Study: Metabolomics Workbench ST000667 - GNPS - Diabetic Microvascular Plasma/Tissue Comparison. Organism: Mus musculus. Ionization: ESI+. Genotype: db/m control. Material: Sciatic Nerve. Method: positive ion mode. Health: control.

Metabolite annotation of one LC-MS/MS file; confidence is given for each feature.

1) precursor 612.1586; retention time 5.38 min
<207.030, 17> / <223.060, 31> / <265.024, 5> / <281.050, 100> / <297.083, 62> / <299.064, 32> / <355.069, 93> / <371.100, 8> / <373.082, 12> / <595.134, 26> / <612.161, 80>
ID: No confident match or formula.

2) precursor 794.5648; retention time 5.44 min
<125.004, 1> / <184.073, 17> = C5H15NO4P+ / <185.076, 2> / <264.267, 3> = C18H34N+ / <575.493, 13> / <575.523, 4> / <595.470, 2> / <698.228, 2> / <712.551, 6> / <714.575, 2> / <714.622, 1> / <736.491, 1> = C41H71NO8P+ / <794.568, 100> = precursor
ID: Composition C45H81NO8P+; not identified further. Estimated probability 0.99.

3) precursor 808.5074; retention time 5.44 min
<623.499, 100> / <726.508, 10> = C40H73NO8P+ / <808.507, 72> = precursor
ID: Lipid: PS 38:6 (C44H74NO10P, [M+H]+).

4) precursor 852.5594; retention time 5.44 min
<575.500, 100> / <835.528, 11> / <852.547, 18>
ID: phosphatidylinositol; PI 34:2; C43H79O13P; [M+NH4]+.

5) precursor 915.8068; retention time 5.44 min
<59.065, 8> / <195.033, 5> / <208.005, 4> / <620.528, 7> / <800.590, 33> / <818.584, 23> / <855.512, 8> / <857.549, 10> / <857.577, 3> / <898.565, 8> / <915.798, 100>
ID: Not annotated.

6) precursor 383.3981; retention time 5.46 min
<331.336, 7> / <349.347, 15> / <366.373, 100> = C24H48NO+
ID: Composition C24H51N2O+; not identified further. Estimated probability 0.98.

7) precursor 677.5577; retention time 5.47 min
<184.073, 48> = C5H15NO4P+ / <616.156, 2> / <617.183, 37> / <677.555, 100> = precursor
ID: Lipid: SM 32:0;O2 (C37H77N2O6P, [M+H]+).

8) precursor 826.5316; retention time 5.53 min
<313.275, 1> = C19H37O3+ / <549.488, 2> / <621.486, 2> / <643.465, 14> / <739.447, 1> / <746.571, 2> = C46H77NNaO5+ / <752.530, 1> = C42H75NO8P+ / <767.459, 17> = C43H69NaO8P+ / <826.530, 100> = precursor
ID: [M+Na]+ of PC 38:7, C46H78NO8P. Estimated probability 0.92.

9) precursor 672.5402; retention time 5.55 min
<252.271, 4> / <264.269, 56> = C18H34N+ / <282.277, 7> / <462.452, 9> / <474.464, 21> / <492.475, 56> = C32H62NO2+ / <510.482, 17> = C36H62O+• / <654.492, 5> / <654.525, 100> / <654.568, 4> / <670.711, 5> / <672.530, 72>
ID: Lipid: HexCer 18:1;O2/14:0 (C38H73NO8, [M+H]+).

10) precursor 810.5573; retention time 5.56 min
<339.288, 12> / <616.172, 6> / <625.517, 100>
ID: Unassigned.

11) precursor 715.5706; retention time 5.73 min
<86.102, 2> / <184.073, 40> = C5H15NO4P+ / <518.494, 2> = C34H64NO2+ / <573.471, 6> / <574.482, 9> / <680.537, 7> = C40H75NO5P+ / <697.545, 2> / <715.570, 100> = precursor
ID: sphingomyelin; SM 35:2;O2; C40H79N2O6P; [M+H]+.

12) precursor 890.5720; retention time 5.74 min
<327.292, 5> / <612.543, 5> / <613.516, 100> / <831.574, 4> = C45H84O11P+ / <832.574, 36> / <873.550, 17> = C46H82O13P+ / <890.573, 20> = precursor
ID: Composition C46H85NO13P+; not identified further. Estimated probability 0.98.

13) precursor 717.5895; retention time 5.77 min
<184.074, 46> = C5H15NO4P+ / <576.506, 8> / <602.536, 3> / <699.576, 11> = C40H80N2O5P+ / <717.585, 100> = precursor
ID: sphingomyelin; SM 35:1;O2; C40H81N2O6P; [M+H]+.

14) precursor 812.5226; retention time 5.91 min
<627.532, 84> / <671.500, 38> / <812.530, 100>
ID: phosphatidylethanolamine; PE 42:10; C47H74NO8P; [M+H]+.

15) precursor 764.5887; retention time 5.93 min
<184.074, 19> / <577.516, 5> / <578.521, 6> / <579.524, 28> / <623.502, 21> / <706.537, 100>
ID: Unassigned.

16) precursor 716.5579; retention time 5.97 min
<184.073, 31> = C5H15NO4P+ / <236.237, 1> = C16H30N+ / <264.266, 5> / <506.489, 1> / <518.491, 8> = C34H64NO2+ / <520.505, 1> / <536.499, 7> / <575.491, 8> / <698.554, 17> = C40H77NO6P+ / <716.556, 100> = precursor
ID: [M+H]+ of PC O-32:2, C40H78NO7P (rule-based lipid annotation). Only the total of carbons and double bonds is known.

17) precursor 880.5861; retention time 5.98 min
<184.072, 6> / <603.530, 100> / <863.560, 17> = C45H84O13P+ / <880.579, 59>
ID: PI 36:2, C45H83O13P, [M+NH4]+; phosphatidylinositol by its class-specific fragments.

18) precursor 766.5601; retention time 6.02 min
<184.073, 10> / <338.277, 2> / <577.516, 39> / <623.499, 5> / <624.504, 9> / <625.507, 59> = C37H69O7+ / <749.526, 3> / <766.551, 100>
ID: Level 3: PG 34:1 | C40H77O10P | [M+NH4]+. Only the total of carbons and double bonds is known.
